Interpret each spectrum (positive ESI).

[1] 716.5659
'89.059','3';
'123.042','6';
'135.118','3';
'137.058','3';
'138.065','3';
'184.073','6';
'193.086','5' (C11H13O3+);
'195.102','3';
'209.082','4';
'237.111','3';
'247.240','4';
'252.268','29';
'253.103','4';
'253.273','4';
'264.269','100' (C18H34N+);
'265.269','31';
'266.281','5';
'272.256','4';
'282.280','20' (C18H36NO+);
'283.282','4';
'311.158','3';
'337.271','4';
'506.494','13' (C33H64NO2+);
'507.495','6';
'518.494','27' (C34H64NO2+);
'519.498','13';
'520.506','6';
'536.504','23' (C34H66NO3+);
'537.510','9';
'575.510','15';
'576.503','7';
'577.522','12' (C37H69O4+);
'698.558','6' (C40H76NO8+ (loss of H2O));
'700.571','5';
'714.568','3';
'716.572','4'
Call: Likely formula C40H77NO9 ([M+H]+, ion C40H78NO9+). (p = 0.97). tR 572 s.

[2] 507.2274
'98.059','4' (C5H8NO+);
'171.068','9' (C8H12ClN2+);
'178.078','8';
'180.083','5';
'190.063','3';
'191.074','24' (C14H9N+•);
'192.080','42' (C14H10N+);
'193.066','3';
'193.089','9';
'194.098','6' (C14H12N+);
'205.096','3';
'206.094','6';
'207.092','85' (C14H11N2+);
'208.095','10';
'210.092','3';
'232.111','3';
'233.108','100' (C16H13N2+);
'234.109','18';
'235.098','55' (C14H11N4+);
'236.101','13';
'247.123','15' (C17H15N2+);
'248.128','4';
'249.141','11' (C16H22Cl+);
'250.141','4';
'273.140','3';
'291.150','37' (C19H19N2O+);
'292.152','7';
'319.157','32';
'320.158','7';
'348.140','8';
'362.143','5' (C22H21ClN3+);
'377.158','4';
'379.149','3';
'403.168','6' (C24H24ClN4+);
'405.166','5';
'461.212','4'
Call: Likely formula C27H31ClN6O2 ([M+H]+, ion C27H32ClN6O2+). (p = 0.98). tR 346 s.

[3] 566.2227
'107.085','4' (C8H11+);
'135.118','10' (C10H15+);
'153.127','42' (C10H17O+);
'203.035','100' (C11H7O4+);
'204.038','15';
'207.092','3';
'215.034','11' (C12H7O4+);
'323.146','4';
'325.172','3';
'563.361','4';
'564.357','4'
Call: Likely formula C27H32O12 ([M+NH4]+, ion C27H36NO12+). (p = 0.97). tR 274 s.

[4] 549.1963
'93.071','3';
'107.084','5';
'109.101','2';
'135.118','5';
'153.127','27' (C10H17O+);
'203.035','100' (C11H7O4+);
'204.038','14';
'207.094','3';
'215.035','10' (C12H7O4+);
'301.221','2';
'337.145','3'
Call: Composition C27H33O12+; not identified further. Class: Fatty Acyls. (p = 0.99). tR 273 s.

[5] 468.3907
'89.060','59';
'133.086','100';
'134.094','9';
'177.112','27';
'195.125','6';
'283.175','35' (C12H27O7+);
'284.177','9'
Call: Likely formula C24H50O7 ([M+NH4]+, ion C24H54NO7+). Class: Organooxygen compounds. (p = 0.93). tR 425 s.
Possible structures for C24H50O7 [M+NH4]+ (probability): Hexaethylene glycol monododecyl ether, CCCCCCCCCCCCOCCOCCOCCOCCOCCOCCO (30%) | CCCCCCCCCCC(C)OCCOCCOCCOCCOCCOCCO (in silico) (7%) | CC(C)CC(C)CC(CC(C)C)OCCOCCOCCOCCOCCOCCO (7%) | something else (56%)

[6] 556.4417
'89.060','51' (C4H9O2+);
'131.070','4' (C6H11O3+);
'133.086','100' (C6H13O3+);
'134.091','7';
'177.114','37' (C11H15NO+•);
'178.112','5';
'283.176','5' (C12H27O7+);
'327.207','5';
'371.227','30' (C16H35O9+);
'372.228','6'
Call: Composition C28H62NO9+; not identified further. Class: Organooxygen compounds. (p = 1.00). tR 425 s.

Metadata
Sample origin: Homo sapiens
Acquired on: maXis
Sample metadata: material: urine; treatment: storage in fridge for 24 hours
Project: Urine Storage Study 5.16.22
Keywords: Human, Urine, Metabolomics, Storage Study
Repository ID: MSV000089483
